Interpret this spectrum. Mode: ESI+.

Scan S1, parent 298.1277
[(136.062 14) (144.081 11)(C10H10N+) (172.076 5)(C11H10NO+) (178.086 7)(C10H12NO2+) (188.071 9)(C11H10NO2+) (190.086 100)(C11H12NO2+) (222.113 34)(C12H16NO3+) (234.076 12)(C12H12NO4+) (266.102 4)(C13H16NO5+) (298.128 7)(C14H20NO6+ precursor)]
Annotation: Ion C14H20NO6+; neutral C14H19NO6, RDBE 6; structure open. RT = 7.4 min

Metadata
Organism or sample type: Solanum lycopersicum
MS platform: Q Exactive
Method: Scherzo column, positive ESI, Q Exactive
Extract: methanol-water (1:1)
Material: Stem
Dataset: Tomato Endophyte Positive Mode
MassIVE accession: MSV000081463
